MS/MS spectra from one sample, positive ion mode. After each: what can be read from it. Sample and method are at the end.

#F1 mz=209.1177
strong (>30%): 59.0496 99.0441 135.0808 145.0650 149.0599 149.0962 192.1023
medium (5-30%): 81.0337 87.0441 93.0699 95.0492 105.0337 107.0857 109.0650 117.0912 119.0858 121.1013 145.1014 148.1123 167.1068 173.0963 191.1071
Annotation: Ion formula C12H17O3+; adduct and structure open. Observed at 2.2 min.
Peak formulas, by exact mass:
  59.0496 C3H7O+
  81.0337 C5H5O+
  87.0441 C4H7O2+
  93.0699 C7H9+
  95.0492 C6H7O+
  99.0441 C5H7O2+
  105.0337 C7H5O+
  107.0857 C8H11+
  109.0650 C7H9O+
  117.0912 C6H13O2+
  119.0858 C9H11+
  121.1013 C9H13+
  135.0808 C9H11O+
  145.0650 C10H9O+
  145.1014 C11H13+
  149.0599 C9H9O2+
  149.0962 C10H13O+
  167.1068 C10H15O2+
  173.0963 C12H13O+
  191.1071 C12H15O2+

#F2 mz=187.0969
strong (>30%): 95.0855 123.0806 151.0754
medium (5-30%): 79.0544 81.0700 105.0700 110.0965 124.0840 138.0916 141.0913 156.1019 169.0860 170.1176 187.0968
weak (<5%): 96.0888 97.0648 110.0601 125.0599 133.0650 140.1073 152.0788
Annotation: Likely formula C9H14O4 ([M+H]+, ion C9H15O4+). Observed at 2.2 min.
Peak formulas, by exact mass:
  79.0544 C6H7+
  81.0700 C6H9+
  95.0855 C7H11+
  97.0648 C6H9O+
  105.0700 C8H9+
  123.0806 C8H11O+
  141.0913 C8H13O2+
  151.0754 C9H11O2+
  169.0860 C9H13O3+
  187.0968 C9H15O4+ (precursor)

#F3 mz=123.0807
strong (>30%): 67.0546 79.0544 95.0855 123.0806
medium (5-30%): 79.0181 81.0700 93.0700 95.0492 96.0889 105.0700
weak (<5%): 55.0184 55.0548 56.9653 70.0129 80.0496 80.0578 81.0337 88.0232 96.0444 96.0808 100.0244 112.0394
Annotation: Ion formula C8H11O+; adduct and structure open. Observed at 2.2 min.
Peak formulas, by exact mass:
  55.0548 C4H7+
  67.0546 C5H7+
  79.0181 C5H3O+
  79.0544 C6H7+
  81.0700 C6H9+
  93.0700 C7H9+
  95.0492 C6H7O+
  95.0855 C7H11+
  105.0700 C8H9+
  123.0806 C8H11O+ (precursor)

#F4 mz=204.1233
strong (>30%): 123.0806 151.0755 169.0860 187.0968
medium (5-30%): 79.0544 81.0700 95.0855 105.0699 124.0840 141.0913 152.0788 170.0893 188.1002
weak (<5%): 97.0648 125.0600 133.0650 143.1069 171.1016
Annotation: Ion formula C9H18NO4+; adduct and structure open. Observed at 2.2 min.
Peak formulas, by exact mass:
  79.0544 C6H7+
  81.0700 C6H9+
  95.0855 C7H11+
  105.0699 C8H9+
  123.0806 C8H11O+
  141.0913 C8H13O2+
  151.0755 C9H11O2+
  169.0860 C9H13O3+
  187.0968 C9H15O4+

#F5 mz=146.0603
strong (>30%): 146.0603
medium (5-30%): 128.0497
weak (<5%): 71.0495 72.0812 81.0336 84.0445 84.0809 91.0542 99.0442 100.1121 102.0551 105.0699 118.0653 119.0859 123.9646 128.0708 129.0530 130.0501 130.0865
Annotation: Ion formula C9H8NO+; adduct and structure open. Observed at 2.5 min.
Peak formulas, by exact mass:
  81.0336 C5H5O+
  91.0542 C7H7+
  118.0653 C8H8N+
  128.0497 C9H6N+
  146.0603 C9H8NO+ (precursor)

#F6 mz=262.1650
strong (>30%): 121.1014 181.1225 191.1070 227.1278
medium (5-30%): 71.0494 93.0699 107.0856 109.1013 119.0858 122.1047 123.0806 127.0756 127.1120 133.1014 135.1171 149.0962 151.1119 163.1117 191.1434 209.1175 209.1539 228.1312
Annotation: Likely formula C12H20O5 ([M+NH4]+, ion C12H24NO5+). Observed at 2.6 min.
Peak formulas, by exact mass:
  71.0494 C4H7O+
  93.0699 C7H9+
  107.0856 C8H11+
  109.1013 C8H13+
  119.0858 C9H11+
  121.1014 C9H13+
  123.0806 C8H11O+
  127.0756 C7H11O2+
  127.1120 C8H15O+
  133.1014 C10H13+
  135.1171 C10H15+
  149.0962 C10H13O+
  151.1119 C10H15O+
  163.1117 C11H15O+
  181.1225 C11H17O2+
  191.1070 C12H15O2+
  209.1175 C12H17O3+
  227.1278 C12H19O4+

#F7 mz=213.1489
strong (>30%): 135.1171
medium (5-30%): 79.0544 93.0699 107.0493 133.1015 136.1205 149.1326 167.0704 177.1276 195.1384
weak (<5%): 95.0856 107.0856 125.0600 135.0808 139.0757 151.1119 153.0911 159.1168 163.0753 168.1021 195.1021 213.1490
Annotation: Likely formula C12H20O3 ([M+H]+, ion C12H21O3+). Observed at 2.6 min.
Peak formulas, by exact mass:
  79.0544 C6H7+
  93.0699 C7H9+
  107.0493 C7H7O+
  107.0856 C8H11+
  133.1015 C10H13+
  135.1171 C10H15+
  149.1326 C11H17+
  177.1276 C12H17O+
  195.1384 C12H19O2+
  213.1490 C12H21O3+ (precursor)
Structure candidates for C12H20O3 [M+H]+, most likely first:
  cucurbic acid, CCC=CCC1C(O)CCC1CC(=O)O (49%)
  CCC=CCC1CCC(O)C1CC(=O)O (4%)
  CCCCCC12OC(=O)CC1CCC2O (3%)
  not listed (44%)

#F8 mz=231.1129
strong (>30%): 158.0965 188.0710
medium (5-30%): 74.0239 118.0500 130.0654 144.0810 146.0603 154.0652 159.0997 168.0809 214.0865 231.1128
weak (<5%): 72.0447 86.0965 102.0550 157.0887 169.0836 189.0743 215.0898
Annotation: Level 2: Tetrahydroharman-3-carboxylic acid | C13H14N2O2 | [M+H]+ | CC1NC(C(=O)O)Cc2c1[nH]c1ccccc21. Observed at 2.1 min.
Peak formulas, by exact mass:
  74.0239 C2H4NO2+
  102.0550 C4H8NO2+
  130.0654 C9H8N+ indolylmethyl (quinolinium)
  144.0810 C10H10N+
  146.0603 C9H8NO+
  154.0652 C11H8N+
  158.0965 C11H12N+
  168.0809 C12H10N+
  188.0710 C11H10NO2+
  214.0865 C13H12NO2+
  231.1128 C13H15N2O2+ (precursor)

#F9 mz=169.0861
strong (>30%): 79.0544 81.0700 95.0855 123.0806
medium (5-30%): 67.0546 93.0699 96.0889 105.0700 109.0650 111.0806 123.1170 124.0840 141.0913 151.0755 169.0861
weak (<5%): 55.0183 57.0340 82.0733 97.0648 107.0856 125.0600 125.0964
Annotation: Ion formula C9H13O3+; adduct and structure open. Observed at 2.4 min.
Peak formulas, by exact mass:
  67.0546 C5H7+
  79.0544 C6H7+
  81.0700 C6H9+
  93.0699 C7H9+
  95.0855 C7H11+
  105.0700 C8H9+
  107.0856 C8H11+
  109.0650 C7H9O+
  111.0806 C7H11O+
  123.0806 C8H11O+
  141.0913 C8H13O2+
  151.0755 C9H11O2+
  169.0861 C9H13O3+ (precursor)

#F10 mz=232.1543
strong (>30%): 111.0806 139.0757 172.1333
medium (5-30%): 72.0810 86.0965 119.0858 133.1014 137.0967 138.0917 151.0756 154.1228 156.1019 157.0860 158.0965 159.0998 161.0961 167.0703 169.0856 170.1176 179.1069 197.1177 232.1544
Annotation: Ion formula C11H22NO4+; adduct and structure open. Observed at 2.2 min.
Peak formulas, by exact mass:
  111.0806 C7H11O+
  119.0858 C9H11+
  133.1014 C10H13+
  137.0967 C9H13O+
  139.0757 C8H11O2+
  151.0756 C9H11O2+
  154.1228 C9H16NO+
  156.1019 C8H14NO2+
  157.0860 C8H13O3+
  161.0961 C11H13O+
  169.0856 C9H13O3+
  170.1176 C9H16NO2+
  172.1333 C9H18NO2+
  179.1069 C11H15O2+
  197.1177 C11H17O3+
  232.1544 C11H22NO4+ (precursor)

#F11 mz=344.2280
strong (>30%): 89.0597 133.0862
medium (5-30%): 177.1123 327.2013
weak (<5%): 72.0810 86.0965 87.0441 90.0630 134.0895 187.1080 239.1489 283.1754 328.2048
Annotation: [M+NH4]+ of C14H30O8: heptaethylene glycol, OCCOCCOCCOCCOCCOCCOCCO, or an isomer much like it. Class: Organooxygen compounds. Observed at 2.2 min.
Peak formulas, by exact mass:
  89.0597 C4H9O2+
  133.0862 C6H13O3+
  177.1123 C8H17O4+
  327.2013 C14H31O8+
Structure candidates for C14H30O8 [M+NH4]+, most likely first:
  heptaethylene glycol, OCCOCCOCCOCCOCCOCCOCCO (48%)
  not listed (52%)

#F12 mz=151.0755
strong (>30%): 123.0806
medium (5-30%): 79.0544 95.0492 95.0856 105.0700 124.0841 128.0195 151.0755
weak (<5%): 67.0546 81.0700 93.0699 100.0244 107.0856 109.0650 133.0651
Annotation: Ion formula C9H11O2+; adduct and structure open. Observed at 2.2 min.
Peak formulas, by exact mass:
  67.0546 C5H7+
  79.0544 C6H7+
  81.0700 C6H9+
  95.0492 C6H7O+
  95.0856 C7H11+
  105.0700 C8H9+
  123.0806 C8H11O+
  151.0755 C9H11O2+ (precursor)

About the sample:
Source: Homo sapiens
Mass spectrometer: Q Exactive
Study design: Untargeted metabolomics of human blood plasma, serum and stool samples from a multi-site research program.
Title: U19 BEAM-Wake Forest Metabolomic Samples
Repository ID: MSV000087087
